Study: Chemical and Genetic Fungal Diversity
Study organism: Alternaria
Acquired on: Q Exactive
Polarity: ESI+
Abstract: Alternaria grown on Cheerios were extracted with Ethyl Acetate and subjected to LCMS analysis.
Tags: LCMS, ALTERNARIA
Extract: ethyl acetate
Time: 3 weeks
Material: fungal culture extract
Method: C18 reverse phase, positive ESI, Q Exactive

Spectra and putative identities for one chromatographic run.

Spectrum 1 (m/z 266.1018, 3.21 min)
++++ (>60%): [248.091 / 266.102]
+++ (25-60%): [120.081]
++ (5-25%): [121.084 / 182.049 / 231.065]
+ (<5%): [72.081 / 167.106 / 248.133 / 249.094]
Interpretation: Ion formula C13H16NO5+; adduct and structure open.
Assigned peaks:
72.081 C4H10N+
120.081 C8H10N+
167.106 C10H15O2+ loss of C3HNO3
231.065 C13H11O4+ loss of H2O + NH3
248.091 C13H14NO4+ loss of H2O
266.102 C13H16NO5+ (precursor)

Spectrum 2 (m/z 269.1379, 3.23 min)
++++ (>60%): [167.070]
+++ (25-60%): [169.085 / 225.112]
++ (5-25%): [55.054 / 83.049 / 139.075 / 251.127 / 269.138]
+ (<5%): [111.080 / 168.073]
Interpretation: Ion formula C14H21O5+; adduct and structure open. Class: Pyrans.
Assigned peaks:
55.054 C4H7+
83.049 C5H7O+
111.080 C7H11O+
139.075 C8H11O2+
167.070 C9H11O3+
169.085 C9H13O3+
225.112 C12H17O4+ loss of C2H4O
251.127 C14H19O4+ loss of H2O
269.138 C14H21O5+ (precursor)

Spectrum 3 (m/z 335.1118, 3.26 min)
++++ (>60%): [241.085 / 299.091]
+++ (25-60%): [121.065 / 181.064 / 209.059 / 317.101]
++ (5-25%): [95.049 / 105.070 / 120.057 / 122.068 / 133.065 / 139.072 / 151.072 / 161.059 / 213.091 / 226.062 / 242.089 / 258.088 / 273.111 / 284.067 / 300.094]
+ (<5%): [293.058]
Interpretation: Likely formula C17H18O7 ([M+H]+, ion C17H19O7+).
Assigned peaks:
95.049 C6H7O+
105.070 C8H9+
121.065 C8H9O+
133.065 C9H9O+
161.059 C10H9O2+
181.064 C13H9O+
209.059 C14H9O2+
213.091 C14H13O2+
226.062 C14H10O3+•
241.085 C15H13O3+ loss of C2H6O4
273.111 C16H17O4+ loss of CH2O3
299.091 C17H15O5+ loss of 2 H2O
317.101 C17H17O6+ loss of H2O

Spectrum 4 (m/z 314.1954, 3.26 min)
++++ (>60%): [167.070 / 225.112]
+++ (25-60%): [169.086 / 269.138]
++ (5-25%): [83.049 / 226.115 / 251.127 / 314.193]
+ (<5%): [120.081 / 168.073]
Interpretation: Likely formula C16H24O5 ([M+NH4]+, ion C16H28NO5+).
Candidates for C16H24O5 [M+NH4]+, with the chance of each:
Cc1c(C(C)C(=O)C(C)C(O)C(C)C)oc(=O)c(C)c1O (in silico) (9%)
CCOC(=O)C12C(=O)CC(C)(C)OC1CC(=O)CC2(C)C (5%)
none of these (86%)
Assigned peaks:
83.049 C5H7O+
167.070 C9H11O3+
169.086 C9H13O3+
225.112 C12H17O4+ loss of C4H11NO
251.127 C14H19O4+ loss of C2H9NO
269.138 C14H21O5+ loss of C2H7N
314.193 C16H28NO5+ (precursor)

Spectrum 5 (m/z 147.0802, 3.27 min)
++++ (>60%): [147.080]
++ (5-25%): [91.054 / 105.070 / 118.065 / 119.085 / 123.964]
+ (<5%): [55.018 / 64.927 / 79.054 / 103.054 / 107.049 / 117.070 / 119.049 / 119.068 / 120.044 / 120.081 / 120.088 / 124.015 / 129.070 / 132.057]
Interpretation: Ion formula C10H11O+; adduct and structure open. Possibly formed in the source.
Assigned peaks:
55.018 C3H3O+ loss of C7H8
79.054 C6H7+ loss of C4H4O
91.054 C7H7+ loss of C3H4O
103.054 C8H7+ loss of C2H4O
105.070 C8H9+ loss of C2H2O
107.049 C7H7O+ loss of C3H4
117.070 C9H9+ loss of CH2O
119.049 C8H7O+ loss of C2H4
119.085 C9H11+ loss of CO
129.070 C10H9+ loss of H2O
147.080 C10H11O+ (precursor)

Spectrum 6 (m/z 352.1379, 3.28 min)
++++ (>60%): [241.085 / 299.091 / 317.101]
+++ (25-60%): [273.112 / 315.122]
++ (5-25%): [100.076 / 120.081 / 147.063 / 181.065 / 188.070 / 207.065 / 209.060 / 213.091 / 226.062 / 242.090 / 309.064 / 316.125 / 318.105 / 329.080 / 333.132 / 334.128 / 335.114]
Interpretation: Ion formula C17H22NO7+; adduct and structure open.
Assigned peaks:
181.065 C13H9O+
188.070 C11H10NO2+
207.065 C11H11O4+
209.060 C14H9O2+
213.091 C14H13O2+
241.085 C15H13O3+
273.112 C16H17O4+ loss of CH5NO3
299.091 C17H15O5+ loss of 2 H2O + NH3
317.101 C17H17O6+ loss of H2O + NH3
334.128 C17H20NO6+ loss of H2O

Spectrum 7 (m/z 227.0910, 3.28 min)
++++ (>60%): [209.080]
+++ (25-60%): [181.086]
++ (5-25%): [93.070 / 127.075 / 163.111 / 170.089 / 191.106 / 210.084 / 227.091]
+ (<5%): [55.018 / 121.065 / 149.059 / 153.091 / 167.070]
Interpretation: Likely formula C11H14O5 ([M+H]+, ion C11H15O5+). Class: Pyrans.
Assigned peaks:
55.018 C3H3O+
93.070 C7H9+
121.065 C8H9O+
127.075 C7H11O2+
149.059 C9H9O2+ loss of C2H6O3
153.091 C9H13O2+ loss of C2H2O3
167.070 C9H11O3+ loss of C2H4O2
181.086 C10H13O3+ loss of CH2O2
209.080 C11H13O4+ loss of H2O
227.091 C11H15O5+ (precursor)

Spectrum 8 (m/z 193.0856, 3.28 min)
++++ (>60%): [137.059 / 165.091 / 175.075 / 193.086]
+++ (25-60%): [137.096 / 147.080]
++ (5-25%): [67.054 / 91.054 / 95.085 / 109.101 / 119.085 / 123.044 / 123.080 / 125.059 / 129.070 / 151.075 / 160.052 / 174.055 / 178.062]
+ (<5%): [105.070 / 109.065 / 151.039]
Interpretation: Ion formula C11H13O3+; adduct and structure open.
Assigned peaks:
67.054 C5H7+
91.054 C7H7+
95.085 C7H11+ loss of C4H2O3
105.070 C8H9+ loss of C3H4O3
109.065 C7H9O+ loss of C4H4O2
109.101 C8H13+ loss of C3O3
119.085 C9H11+ loss of C2H2O3
123.044 C7H7O2+ loss of C4H6O
123.080 C8H11O+ loss of C3H2O2
125.059 C7H9O2+ loss of C4H4O
129.070 C10H9+ loss of CH2O2 + H2O
137.059 C8H9O2+ loss of C3H4O
137.096 C9H13O+ loss of C2O2
147.080 C10H11O+ loss of CH2O2
151.039 C8H7O3+ loss of C3H6
151.075 C9H11O2+ loss of C2H2O
165.091 C10H13O2+ loss of CO
175.075 C11H11O2+ loss of H2O
178.062 C10H10O3+•
193.086 C11H13O3+ (precursor)

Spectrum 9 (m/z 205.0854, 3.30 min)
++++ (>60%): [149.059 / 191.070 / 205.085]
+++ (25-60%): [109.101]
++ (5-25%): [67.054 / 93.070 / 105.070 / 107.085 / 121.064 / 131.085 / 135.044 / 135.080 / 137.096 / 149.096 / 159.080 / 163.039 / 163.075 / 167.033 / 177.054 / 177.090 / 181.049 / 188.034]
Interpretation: Ion formula C12H13O3+; adduct and structure open.
Assigned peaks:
67.054 C5H7+
93.070 C7H9+
105.070 C8H9+
107.085 C8H11+ loss of C4H2O3
121.064 C8H9O+ loss of C4H4O2
131.085 C10H11+ loss of C2H2O3
135.044 C8H7O2+ loss of C4H6O
135.080 C9H11O+ loss of C3H2O2
149.059 C9H9O2+ loss of C3H4O
149.096 C10H13O+ loss of C2O2
159.080 C11H11O+ loss of CH2O2
163.039 C9H7O3+ loss of C3H6
163.075 C10H11O2+ loss of C2H2O
177.054 C10H9O3+ loss of C2H4
177.090 C11H13O2+ loss of CO
191.070 C11H11O3+ loss of CH2
205.085 C12H13O3+ (precursor)

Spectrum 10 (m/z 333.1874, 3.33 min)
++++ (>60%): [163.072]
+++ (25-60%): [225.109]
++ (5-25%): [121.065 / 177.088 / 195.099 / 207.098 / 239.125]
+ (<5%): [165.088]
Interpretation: Likely formula C12H24N6O5 ([M+H]+, ion C12H25N6O5+).
Candidates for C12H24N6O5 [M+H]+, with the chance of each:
COCN(COC)c1nc(NCO)nc(N(COC)COC)n1 (47%)
COCNc1nc(N(CO)COC)nc(N(COC)COC)n1 (30%)
none of these (23%)
Assigned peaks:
121.065 C8H9O+
163.072 C6H7N6+
165.088 C6H9N6+
177.088 C7H9N6+
239.125 C9H15N6O2+ loss of C3H10O3

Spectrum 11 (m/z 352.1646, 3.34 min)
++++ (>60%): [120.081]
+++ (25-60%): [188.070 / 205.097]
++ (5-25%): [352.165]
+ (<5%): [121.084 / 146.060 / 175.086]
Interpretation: C20H21N3O3, seen as [M+H]+. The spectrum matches H-phe-trp-oh, c1ccc(CC(N)C(=O)NC(Cc2c[nH]c3ccccc23)C(=O)O)cc1 (MSI level 2).
Assigned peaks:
120.081 C8H10N+ phenylalanine immonium
146.060 C9H8NO+
175.086 C10H11N2O+
188.070 C11H10NO2+ (*C(Cc1c[nH]c2ccccc12)C(=O)O)
205.097 C11H13N2O2+ (*NC(Cc1c[nH]c2ccccc12)C(=O)O)
352.165 C20H22N3O3+ (precursor)

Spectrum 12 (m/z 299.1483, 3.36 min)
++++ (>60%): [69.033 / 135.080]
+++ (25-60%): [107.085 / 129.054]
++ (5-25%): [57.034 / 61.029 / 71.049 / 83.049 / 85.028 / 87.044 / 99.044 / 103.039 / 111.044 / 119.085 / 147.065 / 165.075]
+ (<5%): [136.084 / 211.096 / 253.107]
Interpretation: Likely formula C15H22O6 ([M+H]+, ion C15H23O6+).
Candidates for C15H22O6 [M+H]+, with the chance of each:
Cc1ccc(C2OCC(O)C(C(O)C(O)CO)O2)cc1C (14%)
Cc1ccc(C2OC(CO)C(O)C(C(O)CO)O2)cc1C (11%)
Cc1ccc(C2OCC(O)C(C(O)C(O)CO)O2)c(C)c1 (5%)
none of these (70%)
Assigned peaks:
57.034 C3H5O+
61.029 C2H5O2+
69.033 C4H5O+
71.049 C4H7O+
83.049 C5H7O+
85.028 C4H5O2+
87.044 C4H7O2+
99.044 C5H7O2+
103.039 C4H7O3+
107.085 C8H11+
111.044 C6H7O2+
119.085 C9H11+
129.054 C6H9O3+
135.080 C9H11O+
147.065 C6H11O4+
165.075 C6H13O5+
211.096 C11H15O4+ loss of C4H8O2
253.107 C13H17O5+ loss of C2H6O

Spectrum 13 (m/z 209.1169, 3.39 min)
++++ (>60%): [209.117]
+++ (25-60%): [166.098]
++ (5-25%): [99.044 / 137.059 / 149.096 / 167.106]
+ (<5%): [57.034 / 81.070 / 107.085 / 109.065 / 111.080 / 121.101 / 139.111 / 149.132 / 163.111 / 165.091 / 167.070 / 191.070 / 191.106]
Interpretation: Ion formula C12H17O3+; adduct and structure open. Class: Pyrans.
Assigned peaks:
57.034 C3H5O+
81.070 C6H9+
99.044 C5H7O2+
107.085 C8H11+
109.065 C7H9O+
111.080 C7H11O+ loss of C5H6O2
121.101 C9H13+ loss of C3H4O3
137.059 C8H9O2+ loss of C4H8O
139.111 C9H15O+ loss of C3H2O2
149.096 C10H13O+ loss of C2H4O2
163.111 C11H15O+ loss of CH2O2
165.091 C10H13O2+ loss of C2H4O
166.098 C10H14O2+•
167.070 C9H11O3+ loss of C3H6
167.106 C10H15O2+ loss of C2H2O
191.106 C12H15O2+ loss of H2O
209.117 C12H17O3+ (precursor)

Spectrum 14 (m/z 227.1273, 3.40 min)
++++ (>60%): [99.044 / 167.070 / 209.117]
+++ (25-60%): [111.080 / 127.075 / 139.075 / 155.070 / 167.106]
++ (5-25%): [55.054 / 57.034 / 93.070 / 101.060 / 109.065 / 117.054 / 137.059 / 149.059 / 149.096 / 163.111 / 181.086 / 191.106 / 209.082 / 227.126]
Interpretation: Ion formula C12H19O4+; adduct and structure open.
Assigned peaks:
55.054 C4H7+
57.034 C3H5O+
93.070 C7H9+
99.044 C5H7O2+
101.060 C5H9O2+
109.065 C7H9O+
111.080 C7H11O+
117.054 C5H9O3+
127.075 C7H11O2+
137.059 C8H9O2+ loss of C4H10O2
139.075 C8H11O2+ loss of C4H8O2
149.059 C9H9O2+ loss of C3H10O2
149.096 C10H13O+ loss of C2H6O3
155.070 C8H11O3+ loss of C4H8O
163.111 C11H15O+ loss of CH2O2 + H2O
167.070 C9H11O3+ loss of C3H8O
167.106 C10H15O2+ loss of C2H4O2
181.086 C10H13O3+ loss of C2H6O
191.106 C12H15O2+ loss of 2 H2O
209.117 C12H17O3+ loss of H2O
227.126 C12H19O4+ (precursor)

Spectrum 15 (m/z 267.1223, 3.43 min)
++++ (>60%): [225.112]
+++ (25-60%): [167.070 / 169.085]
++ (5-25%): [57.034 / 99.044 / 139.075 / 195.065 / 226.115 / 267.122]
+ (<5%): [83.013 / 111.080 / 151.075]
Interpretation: Ion formula C14H19O5+; adduct and structure open.
Assigned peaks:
57.034 C3H5O+
83.013 C4H3O2+
99.044 C5H7O2+
111.080 C7H11O+
139.075 C8H11O2+
151.075 C9H11O2+
167.070 C9H11O3+
169.085 C9H13O3+ loss of C5H6O2
195.065 C10H11O4+ loss of C4H8O
225.112 C12H17O4+ loss of C2H2O
267.122 C14H19O5+ (precursor)

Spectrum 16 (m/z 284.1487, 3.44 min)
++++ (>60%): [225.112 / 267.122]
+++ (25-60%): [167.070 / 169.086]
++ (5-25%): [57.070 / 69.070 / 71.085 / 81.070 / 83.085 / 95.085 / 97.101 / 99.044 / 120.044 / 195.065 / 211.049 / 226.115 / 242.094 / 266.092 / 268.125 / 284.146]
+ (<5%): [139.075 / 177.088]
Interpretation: Tentative composition C14H22NO5+.
Assigned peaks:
57.070 C4H9+
69.070 C5H9+
71.085 C5H11+
81.070 C6H9+
83.085 C6H11+
95.085 C7H11+
97.101 C7H13+
99.044 C5H7O2+
120.044 C7H6NO+
139.075 C8H11O2+
167.070 C9H11O3+
169.086 C9H13O3+
195.065 C10H11O4+ loss of C4H11NO
225.112 C12H17O4+ loss of C2H5NO
267.122 C14H19O5+ loss of NH3
284.146 C14H22NO5+ (precursor)

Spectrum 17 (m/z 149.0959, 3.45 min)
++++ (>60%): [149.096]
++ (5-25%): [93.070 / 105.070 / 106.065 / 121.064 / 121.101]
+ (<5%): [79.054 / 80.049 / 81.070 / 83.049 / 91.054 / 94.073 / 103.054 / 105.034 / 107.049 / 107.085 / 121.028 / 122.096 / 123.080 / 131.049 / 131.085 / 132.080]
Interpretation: Ion formula C10H13O+; adduct and structure open. Possibly formed in the source.
Assigned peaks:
79.054 C6H7+ loss of C4H6O
81.070 C6H9+ loss of C4H4O
83.049 C5H7O+ loss of C5H6
91.054 C7H7+ loss of C3H6O
93.070 C7H9+ loss of C3H4O
103.054 C8H7+ loss of C2H6O
105.034 C7H5O+ loss of C3H8
105.070 C8H9+ loss of C2H4O
107.049 C7H7O+ loss of C3H6
107.085 C8H11+ loss of C2H2O
121.064 C8H9O+ loss of C2H4
121.101 C9H13+ loss of CO
123.080 C8H11O+ loss of C2H2
131.085 C10H11+ loss of H2O
149.096 C10H13O+ (precursor)

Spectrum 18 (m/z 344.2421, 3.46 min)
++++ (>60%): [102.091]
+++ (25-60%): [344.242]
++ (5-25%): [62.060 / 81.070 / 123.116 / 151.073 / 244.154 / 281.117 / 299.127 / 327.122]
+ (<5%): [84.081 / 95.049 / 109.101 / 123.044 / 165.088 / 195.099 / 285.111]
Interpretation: Likely formula C18H33NO5 ([M+H]+, ion C18H34NO5+). Class: Fatty Acyls.
Candidates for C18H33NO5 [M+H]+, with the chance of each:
CCCOC(=O)CCC(=O)OC1CC(C)(C)N(CCO)C(C)(C)C1 (in silico) (7%)
CC(C)OC(=O)CCC(=O)OC1CC(C)(C)N(CCO)C(C)(C)C1 (in silico) (4%)
none of these (89%)
Assigned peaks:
62.060 C2H8NO+
81.070 C6H9+
84.081 C5H10N+
95.049 C6H7O+
102.091 C5H12NO+
109.101 C8H13+
123.044 C7H7O2+
123.116 C9H15+
244.154 C12H22NO4+
344.242 C18H34NO5+ (precursor)

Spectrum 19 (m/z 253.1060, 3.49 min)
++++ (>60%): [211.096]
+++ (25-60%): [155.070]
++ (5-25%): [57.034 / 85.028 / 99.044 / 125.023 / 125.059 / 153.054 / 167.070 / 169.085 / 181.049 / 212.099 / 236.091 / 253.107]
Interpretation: Likely formula C13H16O5 ([M+H]+, ion C13H17O5+). Class: Pyrans.
Candidates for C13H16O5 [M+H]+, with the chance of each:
CC(=O)C(C)C(=O)C(C)c1cc(O)c(C)c(=O)o1 (in silico) (15%)
none of these (85%)
Assigned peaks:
57.034 C3H5O+
85.028 C4H5O2+
99.044 C5H7O2+
125.023 C6H5O3+
125.059 C7H9O2+
153.054 C8H9O3+
155.070 C8H11O3+ loss of C5H6O2
167.070 C9H11O3+ loss of C4H6O2
169.085 C9H13O3+ loss of C4H4O2
181.049 C9H9O4+ loss of C4H8O
211.096 C11H15O4+ loss of C2H2O
253.107 C13H17O5+ (precursor)

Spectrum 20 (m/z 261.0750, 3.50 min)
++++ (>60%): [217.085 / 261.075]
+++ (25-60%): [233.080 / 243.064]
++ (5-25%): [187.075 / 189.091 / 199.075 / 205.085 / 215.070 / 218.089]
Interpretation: Ion formula C14H13O5+; adduct and structure open.
Assigned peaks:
187.075 C12H11O2+ loss of C2H2O3
189.091 C12H13O2+ loss of C2O3
199.075 C13H11O2+ loss of CH2O3
205.085 C12H13O3+ loss of C2O2
215.070 C13H11O3+ loss of CH2O2
217.085 C13H13O3+ loss of CO2
233.080 C13H13O4+ loss of CO
243.064 C14H11O4+ loss of H2O
261.075 C14H13O5+ (precursor)
